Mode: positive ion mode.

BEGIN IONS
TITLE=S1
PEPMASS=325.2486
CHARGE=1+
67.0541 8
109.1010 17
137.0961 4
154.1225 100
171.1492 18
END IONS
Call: C18H33N2O3+; most likely C18H32N2O3 as [M+H]+. No structure assigned. (p = 0.86). Retention 365 s.
Peaks: 67.0541: C5H7+; 109.1010: C8H13+; 137.0961: C9H13O+; 154.1225: C9H16NO+; 171.1492: C9H19N2O+

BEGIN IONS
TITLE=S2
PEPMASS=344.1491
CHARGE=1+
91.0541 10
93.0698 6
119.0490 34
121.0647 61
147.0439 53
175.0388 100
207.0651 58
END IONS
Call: C19H21NO5, seen as [M+H]+. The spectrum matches N-trans-Sinapoyltyramine, COc1cc(C=CC(=O)NCCc2ccc(O)cc2)cc(OC)c1O (MSI level 2). Retention 365 s.
Peaks: 91.0541: C7H7+ benzyl/tropylium; 93.0698: C7H9+; 119.0490: C8H7O+; 121.0647: C8H9O+ (piece *CCc1ccc(O)cc1); 147.0439: C9H7O2+ coumaroyl acylium; 175.0388: C10H7O3+; 207.0651: C11H11O4+ (piece *C(=O)C=Cc1cc(OC)c(O)c(OC)c1)

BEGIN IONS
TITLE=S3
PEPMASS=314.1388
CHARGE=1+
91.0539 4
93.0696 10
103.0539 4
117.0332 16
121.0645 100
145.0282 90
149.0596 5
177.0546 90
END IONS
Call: Putatively feruloyltyramine (C18H19NO4, [M+H]+): COc1cc(C=CC(=O)NCCc2ccc(O)cc2)ccc1O. Retention 366 s.
Peaks: 91.0539: C7H7+ benzyl/tropylium; 93.0696: C7H9+; 103.0539: C8H7+; 117.0332: C8H5O+; 121.0645: C8H9O+ (piece *CCc1ccc(O)cc1); 145.0282: C9H5O2+; 149.0596: C9H9O2+ (piece *C=Cc1ccc(O)c(OC)c1); 177.0546: C10H9O3+ feruloyl acylium

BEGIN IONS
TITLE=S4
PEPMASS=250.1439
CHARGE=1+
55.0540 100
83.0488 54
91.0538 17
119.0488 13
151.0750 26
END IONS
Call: The ion is C14H20NO3+. (p = 1.00). Retention 366 s.
Peaks: 55.0540: C4H7+; 83.0488: C5H7O+; 91.0538: C7H7+; 119.0488: C8H7O+; 151.0750: C9H11O2+ (loss of C5H9NO)

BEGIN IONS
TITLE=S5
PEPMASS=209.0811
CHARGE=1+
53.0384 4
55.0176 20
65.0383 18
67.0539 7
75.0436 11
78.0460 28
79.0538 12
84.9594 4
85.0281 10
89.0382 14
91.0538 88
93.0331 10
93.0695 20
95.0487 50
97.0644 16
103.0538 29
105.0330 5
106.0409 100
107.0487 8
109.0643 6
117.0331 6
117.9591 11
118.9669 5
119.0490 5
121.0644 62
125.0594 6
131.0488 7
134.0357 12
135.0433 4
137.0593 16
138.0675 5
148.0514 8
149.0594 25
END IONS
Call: The ion is C11H13O4+. (p = 1.00). Retention 369 s.
Peaks: 53.0384: C4H5+; 55.0176: C3H3O+; 65.0383: C5H5+; 67.0539: C5H7+; 75.0436: C3H7O2+; 78.0460: C6H6+•; 79.0538: C6H7+; 85.0281: C4H5O2+; 89.0382: C7H5+; 91.0538: C7H7+; 93.0331: C6H5O+; 93.0695: C7H9+; 95.0487: C6H7O+; 97.0644: C6H9O+; 103.0538: C8H7+; 105.0330: C7H5O+; 106.0409: C7H6O+•; 107.0487: C7H7O+; 109.0643: C7H9O+; 117.0331: C8H5O+ (loss of C3H8O3); 119.0490: C8H7O+ (loss of C3H6O3); 121.0644: C8H9O+ (loss of C3H4O3); 125.0594: C7H9O2+ (loss of C4H4O2); 131.0488: C9H7O+ (loss of C2H6O3); 134.0357: C8H6O2+•; 135.0433: C8H7O2+ (loss of C3H6O2); 137.0593: C8H9O2+ (loss of C3H4O2); 149.0594: C9H9O2+ (loss of C2H4O2)

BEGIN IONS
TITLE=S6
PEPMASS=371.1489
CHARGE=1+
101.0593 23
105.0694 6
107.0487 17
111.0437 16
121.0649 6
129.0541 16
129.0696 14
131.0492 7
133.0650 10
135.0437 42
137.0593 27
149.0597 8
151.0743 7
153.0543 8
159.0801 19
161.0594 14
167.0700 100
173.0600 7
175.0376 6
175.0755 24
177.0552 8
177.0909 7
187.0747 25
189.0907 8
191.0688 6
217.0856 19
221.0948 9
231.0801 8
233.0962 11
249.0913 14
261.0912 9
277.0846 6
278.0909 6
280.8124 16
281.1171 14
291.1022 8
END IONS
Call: Ion formula probably C21H23O6+. (p = 0.78). Retention 369 s.
Peaks: 101.0593: C5H9O2+; 105.0694: C8H9+; 107.0487: C7H7O+; 111.0437: C6H7O2+; 121.0649: C8H9O+; 129.0541: C6H9O3+; 129.0696: C10H9+; 131.0492: C9H7O+; 133.0650: C9H9O+; 135.0437: C8H7O2+; 137.0593: C8H9O2+; 149.0597: C9H9O2+; 151.0743: C9H11O2+; 153.0543: C8H9O3+; 159.0801: C11H11O+; 161.0594: C10H9O2+; 167.0700: C9H11O3+; 173.0600: C11H9O2+; 175.0376: C10H7O3+; 175.0755: C11H11O2+; 177.0909: C11H13O2+; 187.0747: C12H11O2+; 189.0907: C12H13O2+; 191.0688: C11H11O3+; 217.0856: C13H13O3+; 221.0948: C16H13O+; 233.0962: C17H13O+; 261.0912: C18H13O2+; 277.0846: C18H13O3+ (loss of C3H10O3); 281.1171: C18H17O3+ (loss of C3H6O3)

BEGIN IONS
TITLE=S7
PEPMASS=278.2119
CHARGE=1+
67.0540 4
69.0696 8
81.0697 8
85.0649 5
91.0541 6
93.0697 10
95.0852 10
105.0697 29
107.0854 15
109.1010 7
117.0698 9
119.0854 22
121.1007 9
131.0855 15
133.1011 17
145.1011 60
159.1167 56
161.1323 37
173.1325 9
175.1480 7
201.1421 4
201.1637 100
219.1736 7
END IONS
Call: The ion is C17H28NO2+. (p = 0.99). Retention 370 s.
Peaks: 67.0540: C5H7+; 69.0696: C5H9+; 81.0697: C6H9+; 85.0649: C5H9O+; 91.0541: C7H7+; 93.0697: C7H9+; 95.0852: C7H11+; 105.0697: C8H9+; 107.0854: C8H11+; 109.1010: C8H13+; 117.0698: C9H9+; 119.0854: C9H11+; 121.1007: C9H13+; 131.0855: C10H11+; 133.1011: C10H13+; 145.1011: C11H13+; 159.1167: C12H15+; 161.1323: C12H17+; 173.1325: C13H17+; 175.1480: C13H19+; 201.1637: C15H21+ (loss of C2H7NO2); 219.1736: C15H23O+ (loss of C2H5NO)

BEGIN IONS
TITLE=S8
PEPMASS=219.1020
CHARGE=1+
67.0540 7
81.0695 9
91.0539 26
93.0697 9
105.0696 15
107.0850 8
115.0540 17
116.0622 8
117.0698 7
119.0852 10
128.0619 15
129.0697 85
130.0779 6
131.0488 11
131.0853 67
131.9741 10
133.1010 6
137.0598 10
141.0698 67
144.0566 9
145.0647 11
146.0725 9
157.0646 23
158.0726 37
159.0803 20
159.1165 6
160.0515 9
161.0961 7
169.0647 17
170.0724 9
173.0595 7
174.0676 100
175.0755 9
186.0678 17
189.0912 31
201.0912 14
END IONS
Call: The ion is C13H15O3+. (p = 1.00). Retention 375 s.
Peaks: 67.0540: C5H7+; 81.0695: C6H9+; 91.0539: C7H7+; 93.0697: C7H9+; 105.0696: C8H9+; 107.0850: C8H11+; 115.0540: C9H7+; 117.0698: C9H9+; 119.0852: C9H11+; 128.0619: C10H8+•; 129.0697: C10H9+ (loss of C3H6O3); 131.0488: C9H7O+ (loss of C4H8O2); 131.0853: C10H11+ (loss of C3H4O3); 133.1010: C10H13+ (loss of C3H2O3); 137.0598: C8H9O2+ (loss of C5H6O); 141.0698: C11H9+ (loss of C2H6O3); 145.0647: C10H9O+ (loss of C3H6O2); 157.0646: C11H9O+ (loss of C2H6O2); 158.0726: C11H10O+•; 159.0803: C11H11O+ (loss of C2H4O2); 161.0961: C11H13O+ (loss of C2H2O2); 169.0647: C12H9O+ (loss of CH6O2); 173.0595: C11H9O2+ (loss of C2H6O); 174.0676: C11H10O2+•; 175.0755: C11H11O2+ (loss of C2H4O); 186.0678: C12H10O2+•; 189.0912: C12H13O2+ (loss of CH2O); 201.0912: C13H13O2+ (loss of H2O)

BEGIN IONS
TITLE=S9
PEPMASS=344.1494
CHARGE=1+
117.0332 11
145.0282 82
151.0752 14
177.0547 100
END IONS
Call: Level 2: n-feruloyl-3-methoxytyramine | C19H21NO5 | [M+H]+ | COc1cc(C=CC(O)=NCCc2ccc(O)c(OC)c2)ccc1O. Retention 377 s.
Peaks: 117.0332: C8H5O+; 145.0282: C9H5O2+; 151.0752: C9H11O2+; 177.0547: C10H9O3+

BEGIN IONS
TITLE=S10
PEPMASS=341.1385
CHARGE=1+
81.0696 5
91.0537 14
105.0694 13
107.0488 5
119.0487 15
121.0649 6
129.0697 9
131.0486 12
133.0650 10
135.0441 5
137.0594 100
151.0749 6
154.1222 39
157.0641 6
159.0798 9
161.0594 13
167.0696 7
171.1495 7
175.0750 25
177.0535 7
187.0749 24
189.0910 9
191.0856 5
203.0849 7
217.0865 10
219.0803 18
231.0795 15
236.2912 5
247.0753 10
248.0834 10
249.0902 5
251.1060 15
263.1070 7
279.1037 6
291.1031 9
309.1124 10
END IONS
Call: The ion is C20H21O5+. (p = 1.00). Retention 377 s.
Peaks: 81.0696: C6H9+; 91.0537: C7H7+; 105.0694: C8H9+; 107.0488: C7H7O+; 119.0487: C8H7O+; 121.0649: C8H9O+; 129.0697: C10H9+; 131.0486: C9H7O+; 133.0650: C9H9O+; 135.0441: C8H7O2+; 137.0594: C8H9O2+; 151.0749: C9H11O2+; 157.0641: C11H9O+; 159.0798: C11H11O+; 161.0594: C10H9O2+; 167.0696: C9H11O3+; 175.0750: C11H11O2+; 177.0535: C10H9O3+; 187.0749: C12H11O2+; 189.0910: C12H13O2+; 191.0856: C15H11+; 203.0849: C16H11+; 219.0803: C16H11O+; 231.0795: C17H11O+; 247.0753: C17H11O2+ (loss of C3H10O3); 248.0834: C17H12O2+•; 249.0902: C17H13O2+ (loss of C3H8O3); 251.1060: C17H15O2+ (loss of C3H6O3); 309.1124: C19H17O4+ (loss of CH4O)

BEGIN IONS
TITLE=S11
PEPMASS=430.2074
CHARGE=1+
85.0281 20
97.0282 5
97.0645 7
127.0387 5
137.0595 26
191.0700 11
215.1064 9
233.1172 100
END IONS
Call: C20H32NO9+; most likely C20H28O9 as [M+NH4]+. No structure assigned. (p = 0.96). Retention 379 s.
Peaks: 85.0281: C4H5O2+; 97.0282: C5H5O2+; 97.0645: C6H9O+; 127.0387: C6H7O3+; 137.0595: C8H9O2+; 191.0700: C11H11O3+; 215.1064: C14H15O2+; 233.1172: C14H17O3+

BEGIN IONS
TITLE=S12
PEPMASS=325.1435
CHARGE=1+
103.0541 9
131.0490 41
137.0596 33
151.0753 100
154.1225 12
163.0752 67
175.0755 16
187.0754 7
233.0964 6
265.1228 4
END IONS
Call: The ion is C20H21O4+. (p = 1.00). Retention 382 s.
Peaks: 103.0541: C8H7+; 131.0490: C9H7O+; 137.0596: C8H9O2+; 151.0753: C9H11O2+; 163.0752: C10H11O2+; 175.0755: C11H11O2+; 187.0754: C12H11O2+

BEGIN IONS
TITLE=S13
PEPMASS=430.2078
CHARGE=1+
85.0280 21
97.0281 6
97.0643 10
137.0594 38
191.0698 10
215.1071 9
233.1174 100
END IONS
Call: C20H32NO9+; most likely C20H28O9 as [M+NH4]+. No structure assigned. (p = 0.97). Retention 384 s.
Peaks: 85.0280: C4H5O2+; 97.0281: C5H5O2+; 97.0643: C6H9O+; 137.0594: C8H9O2+; 191.0698: C11H11O3+; 233.1174: C14H17O3+

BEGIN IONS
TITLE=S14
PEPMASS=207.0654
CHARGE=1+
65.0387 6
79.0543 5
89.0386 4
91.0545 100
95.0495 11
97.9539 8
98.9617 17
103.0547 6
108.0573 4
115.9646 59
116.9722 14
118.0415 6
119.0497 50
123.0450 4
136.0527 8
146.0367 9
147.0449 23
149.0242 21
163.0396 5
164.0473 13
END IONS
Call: The ion is C11H11O4+. (p = 1.00). Retention 385 s.
Peaks: 65.0387: C5H5+; 79.0543: C6H7+; 89.0386: C7H5+; 91.0545: C7H7+; 95.0495: C6H7O+; 103.0547: C8H7+; 119.0497: C8H7O+ (loss of C3H4O3)
Possible structures (probability): Sinapic acid, COc1cc(C=CC(=O)O)cc(OC)c1O as [M+H-H2O]+: 0.30; 3-(4-hydroxy-3,5-dimethoxyphenyl)prop-2-ynal, COc1cc(C#CC=O)cc(OC)c1O as [M+H]+: 0.06; not listed: 0.64

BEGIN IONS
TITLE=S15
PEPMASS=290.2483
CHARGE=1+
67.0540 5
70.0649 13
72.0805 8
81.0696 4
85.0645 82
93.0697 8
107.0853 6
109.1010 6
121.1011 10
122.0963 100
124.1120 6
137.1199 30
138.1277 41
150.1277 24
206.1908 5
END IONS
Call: Ion formula probably C19H32NO+. (p = 0.66). Retention 388 s.
Peaks: 67.0540: C5H7+; 70.0649: C4H8N+; 72.0805: C4H10N+; 81.0696: C6H9+; 85.0645: C5H9O+; 93.0697: C7H9+; 107.0853: C8H11+; 109.1010: C8H13+; 121.1011: C9H13+; 122.0963: C8H12N+; 124.1120: C8H14N+; 138.1277: C9H16N+; 150.1277: C10H16N+

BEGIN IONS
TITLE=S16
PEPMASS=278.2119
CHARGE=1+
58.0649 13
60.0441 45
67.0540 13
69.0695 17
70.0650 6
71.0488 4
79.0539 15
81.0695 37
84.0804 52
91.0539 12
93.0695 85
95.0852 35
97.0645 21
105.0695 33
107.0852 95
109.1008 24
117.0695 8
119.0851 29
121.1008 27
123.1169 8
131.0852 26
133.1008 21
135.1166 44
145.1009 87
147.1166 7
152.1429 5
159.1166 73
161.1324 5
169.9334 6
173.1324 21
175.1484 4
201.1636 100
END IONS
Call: The ion is C17H28NO2+. (p = 0.99). Retention 399 s.
Peaks: 58.0649: C3H8N+; 60.0441: C2H6NO+; 67.0540: C5H7+; 69.0695: C5H9+; 70.0650: C4H8N+; 71.0488: C4H7O+; 79.0539: C6H7+; 81.0695: C6H9+; 84.0804: C5H10N+; 91.0539: C7H7+; 93.0695: C7H9+; 95.0852: C7H11+; 97.0645: C6H9O+; 105.0695: C8H9+; 107.0852: C8H11+; 109.1008: C8H13+; 117.0695: C9H9+; 119.0851: C9H11+; 121.1008: C9H13+; 123.1169: C9H15+; 131.0852: C10H11+; 133.1008: C10H13+; 135.1166: C10H15+; 145.1009: C11H13+; 147.1166: C11H15+; 152.1429: C10H18N+; 159.1166: C12H15+; 161.1324: C12H17+; 173.1324: C13H17+; 175.1484: C13H19+; 201.1636: C15H21+ (loss of C2H7NO2)

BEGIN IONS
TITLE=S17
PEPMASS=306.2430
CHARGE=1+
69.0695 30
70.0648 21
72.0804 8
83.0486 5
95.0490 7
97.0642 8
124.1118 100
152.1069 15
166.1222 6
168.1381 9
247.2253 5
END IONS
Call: The ion is C19H32NO2+. (p = 0.98). Retention 399 s.
Peaks: 69.0695: C5H9+; 70.0648: C4H8N+; 72.0804: C4H10N+; 83.0486: C5H7O+; 95.0490: C6H7O+; 97.0642: C6H9O+; 124.1118: C8H14N+; 152.1069: C9H14NO+; 166.1222: C10H16NO+; 168.1381: C10H18NO+

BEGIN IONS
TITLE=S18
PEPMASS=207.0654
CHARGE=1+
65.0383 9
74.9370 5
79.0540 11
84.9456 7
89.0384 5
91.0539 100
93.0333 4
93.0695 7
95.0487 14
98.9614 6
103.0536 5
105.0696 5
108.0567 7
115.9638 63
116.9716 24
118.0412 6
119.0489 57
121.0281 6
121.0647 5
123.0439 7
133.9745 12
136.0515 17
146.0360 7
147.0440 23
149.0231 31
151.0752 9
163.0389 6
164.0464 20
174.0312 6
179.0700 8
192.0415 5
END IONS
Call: The ion is C11H11O4+. (p = 1.00). Retention 403 s.
Peaks: 65.0383: C5H5+; 79.0540: C6H7+; 89.0384: C7H5+; 91.0539: C7H7+; 93.0333: C6H5O+; 93.0695: C7H9+; 95.0487: C6H7O+; 103.0536: C8H7+; 105.0696: C8H9+; 119.0489: C8H7O+ (loss of C3H4O3); 121.0281: C7H5O2+ (loss of C4H6O2); 121.0647: C8H9O+ (loss of C3H2O3); 123.0439: C7H7O2+ (loss of C4H4O2); 136.0515: C8H8O2+•; 147.0440: C9H7O2+ (loss of C2H4O2); 149.0231: C8H5O3+ (loss of C3H6O); 151.0752: C9H11O2+ (loss of C2O2); 163.0389: C9H7O3+ (loss of C2H4O); 164.0464: C9H8O3+•; 179.0700: C10H11O3+ (loss of CO)
Possible structures (probability): Sinapic acid, COc1cc(C=CC(=O)O)cc(OC)c1O as [M+H-H2O]+: 0.30; 3-(4-hydroxy-3,5-dimethoxyphenyl)prop-2-ynal, COc1cc(C#CC=O)cc(OC)c1O as [M+H]+: 0.06; not listed: 0.64

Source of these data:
Organism or sample type: Piper nigrum
Preparation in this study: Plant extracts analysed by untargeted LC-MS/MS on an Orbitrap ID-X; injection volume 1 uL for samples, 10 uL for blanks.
Method: Orbitrap ID-X, LC-MS/MS
Study: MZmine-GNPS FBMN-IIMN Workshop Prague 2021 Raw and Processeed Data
